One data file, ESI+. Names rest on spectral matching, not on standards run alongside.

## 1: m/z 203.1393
60.0448 13 C2H6NO+
69.0700 4
70.0654 16 C4H8N+
72.0810 8 C4H10N+
84.0443 5 C4H6NO+
84.0809 72 C5H10N+
86.0599 5 C4H8NO+
86.0965 100 C5H12N+
95.0601 4 C5H7N2+
100.0393 13 C4H6NO2+
103.1229 16 C5H15N2+
110.0712 7
114.0663 23
114.0914 10 C6H12NO+ (loss of C3H7NO2)
115.0862 5 C5H11N2O+ (loss of C4H8O2)
115.0945 4
116.0706 46 C5H10NO2+ (loss of C4H9NO)
121.0165 6
129.1022 33 C6H13N2O+ (loss of C3H6O2)
130.0863 23 C6H12NO2+ (loss of C3H7NO)
131.0187 6
140.1070 31 C8H14NO+ (loss of CH5NO2)
143.1173 4
146.9955 4
147.1125 9 C6H15N2O2+ (loss of C3H4O)
157.1328 4 C8H17N2O+ (loss of CH2O2)
167.1176 5 C9H15N2O+ (loss of 2 H2O)
168.1019 25 C9H14NO2+ (loss of H2O + NH3)
174.9919 6
175.0265 8
185.0925 6
185.1284 19 C9H17N2O2+ (loss of H2O)
186.1131 8 C9H16NO3+ (loss of NH3)
186.1675 4
193.0022 8
203.1382 62 C9H19N2O3+ precursor
Assignment: C9H19N2O3+; most likely C9H18N2O3 as [M+H]+. No structure assigned. RT = 0.4 min

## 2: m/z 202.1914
72.0811 97 C4H10N+
84.0808 5 C5H10N+
84.9598 12
114.0662 18
114.0914 100 C6H12NO+ (loss of C4H12N2)
130.0349 4
131.1179 17 C6H15N2O+ (loss of C4H9N)
161.0293 3
174.0248 3
185.1649 40 C10H21N2O+ (loss of NH3)
191.9896 10
192.0546 4
202.1916 37 C10H24N3O+ precursor
Assignment: C10H24N3O+; most likely C10H23N3O as [M+H]+. No structure assigned. RT = 0.3 min.
Structure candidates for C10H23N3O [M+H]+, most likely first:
  N-[4-(4-aminobutylamino)butyl]acetamide, CC(=O)NCCCCNCCCCN: 19%
  N-[3-(4-aminobutylamino)propyl]propanamide, CCC(=O)NCCCNCCCCN (in silico): 9%
  not listed: 72%

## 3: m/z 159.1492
57.0339 4 C3H5O+
69.0702 3 C5H9+ (loss of C3H10N2O)
70.0654 9
74.0602 3 C3H8NO+ (loss of C5H11N)
86.0601 14 C4H8NO+ (loss of C4H11N)
86.0964 100 C5H12N+ (loss of C3H7NO)
103.1229 6 C5H15N2+ (loss of C3H4O)
113.0708 7
142.1226 55 C8H16NO+ (loss of NH3)
159.1491 54 C8H19N2O+ precursor
Assignment: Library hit: C3:0 Cadaverine; C8H18N2O; [M+H]+; CCC(=O)NCCCCCN. Isomers are not excluded. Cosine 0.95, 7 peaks. RT = 0.4 min

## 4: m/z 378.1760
70.0654 8 C4H8N+
84.0810 4 C5H10N+
86.0966 1 C5H12N+
100.0757 4 C5H10NO+
103.8792 1
110.0713 1
120.0659 1
124.0757 2 C7H10NO+
126.0913 3 C7H12NO+
140.0703 1 C7H10NO2+
150.0914 1 C9H12NO+
156.0776 2
168.1027 1 C9H14NO2+
180.1015 2 C10H14NO2+
198.1124 19 C10H16NO3+
215.1034 1
216.1234 2 C10H18NO4+
218.0145 1
220.9864 1
232.9283 2
258.0929 1
262.1294 4 C11H20NO6+
270.1341 2 C13H20NO5+
288.1443 2 C13H22NO6+ (loss of C3H6O3)
342.1549 4 C16H24NO7+ (loss of 2 H2O)
360.1344 1
360.1660 25 C16H26NO8+ (loss of H2O)
378.1762 100 C16H28NO9+ precursor
Assignment: C16H28NO9+ fits the precursor and fragments; [M+H]+ of C16H27NO9. Structure not assigned. RT = 0.3 min

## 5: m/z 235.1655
60.0448 5 C2H6NO+
70.0654 5 C4H8N+
74.0604 6 C3H8NO+
81.0337 11 C5H5O+
84.0809 100 C5H10N+
84.9598 18
86.0965 98 C5H12N+
98.0966 5 C6H12N+
98.9753 23
102.0550 5 C4H8NO2+
103.1230 13 C5H15N2+
116.9858 13
123.0790 14
128.9860 8
134.9964 7
144.9807 18
146.9965 5
148.0604 5 C5H10NO4+ (loss of C5H13N)
158.1175 5 C8H16NO2+ (loss of C2H7NO2)
158.9964 15
162.9914 25
164.1070 30 C10H14NO+ (loss of H9NO3)
174.9914 9
177.0070 9
181.1333 9 C10H17N2O+ (loss of 3 H2O)
182.1176 25 C10H16NO2+ (loss of 2 H2O + NH3)
189.0431 4
193.0022 10
199.1440 20 C10H19N2O2+ (loss of 2 H2O)
200.1281 12 C10H18NO3+ (loss of H2O + NH3)
207.0176 31
216.9508 16
217.1548 14 C10H21N2O3+ (loss of H2O)
218.1392 8 C10H20NO4+ (loss of NH3)
225.0284 34
235.1653 32 C10H23N2O4+ precursor
Assignment: C10H23N2O4+; most likely C10H22N2O4 as [M+H]+. No structure assigned. RT = 0.3 min.
Structure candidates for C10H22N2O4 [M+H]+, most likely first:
  1-(5-aminopentylamino)-3,4,5-trihydroxypentan-2-one, NCCCCCNCC(=O)C(O)C(O)CO: 30%
  not listed: 70%

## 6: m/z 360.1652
70.0655 18 C4H8N+
72.0810 5 C4H10N+
81.0337 2 C5H5O+
82.0649 1 C5H8N+
84.0447 1 C4H6NO+
84.0809 9 C5H10N+
85.0285 3 C4H5O2+
86.0964 3 C5H12N+
97.0286 1 C5H5O2+
100.0756 16 C5H10NO+
109.0284 1 C6H5O2+
110.0715 2
111.0440 5 C6H7O2+
116.0705 4 C5H10NO2+
121.0285 3 C7H5O2+
126.0915 1 C7H12NO+
129.1021 3
130.0501 2 C5H8NO3+
130.0866 2 C6H12NO2+
147.1129 2
156.0771 2
162.0911 7 C10H12NO+
170.0919 1
180.1022 8 C10H14NO2+
198.1122 7 C10H16NO3+
216.1231 5 C10H18NO4+
244.1176 2 C11H18NO5+
263.0605 2
268.1887 2
272.0642 4
301.1394 2
324.1453 4 C16H22NO6+ (loss of 2 H2O)
342.1554 23 C16H24NO7+ (loss of H2O)
360.1655 100 C16H26NO8+ precursor
Assignment: Formula only (level 4): ion C16H26NO8+; adduct uncertain. May be an in-source fragment of scan 4. RT = 0.3 min

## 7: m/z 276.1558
70.0654 3 C4H8N+
72.0811 1 C4H10N+
73.0652 2 C4H9O+
84.0445 4 C4H6NO+
84.0809 14 C5H10N+
84.9600 1
98.0601 2 C5H8NO+
99.0442 2 C5H7O2+
102.0551 2 C4H8NO2+
114.0662 3 C4H8N3O+
115.0866 1 C5H11N2O+
116.0706 3 C5H10NO2+
117.0548 2 C5H9O3+
126.0549 2 C6H8NO2+
129.1022 10 C6H13N2O+
130.0499 2 C5H8NO3+
130.0863 5 C6H12NO2+
132.0767 2 C4H10N3O2+
132.1131 8 C5H14N3O+
138.0551 1 C7H8NO2+
144.0657 3 C6H10NO3+
147.1128 2 C6H15N2O2+
168.0765 2
170.0567 2 C8H10O4+•
170.0921 3 C7H12N3O2+
186.0878 3 C7H12N3O3+ (loss of C4H10O2)
204.0981 2 C7H14N3O4+ (loss of C4H8O)
222.1238 1 C11H16N3O2+ (loss of 3 H2O)
230.1388 2
235.0126 1
240.0973 1
240.1360 2
258.1082 3
258.1443 14 C11H20N3O4+ (loss of H2O)
259.1307 2
276.1555 100 C11H22N3O5+ precursor
Assignment: Formula C11H21N3O5 ([M+H]+), rings plus double bonds: 3. No structure assigned. RT = 0.3 min

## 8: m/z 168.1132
95.0604 100 C5H7N2+ (loss of C3H7NO)
109.0760 16 C6H9N2+ (loss of C2H5NO)
112.0869 36 C5H10N3+ (loss of C3H4O)
126.1026 4
150.1026 28 C8H12N3+ (loss of H2O)
168.1132 57 C8H14N3O+ precursor
Assignment: C8H14N3O+; most likely C8H13N3O as [M+H]+. No structure assigned. Likely class: Azoles. RT = 0.3 min.
Structure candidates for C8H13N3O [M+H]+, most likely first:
  N-[2-(1H-imidazol-5-yl)ethyl]propanamide, CCC(=O)NCCc1cnc[nH]1 (in silico): 9%
  CC(=O)N(C)CCc1c[nH]cn1 (in silico): 4%
  not listed: 87%

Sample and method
Organism: Homo sapiens
Mass spectrometer: Q Exactive
Sample metadata: time: day 0 of diet; material: feces; clinical group: rheumatoid arthritis; treatment: Rox diet
Project: Pilot Data - Human Rheumatoid arthritis
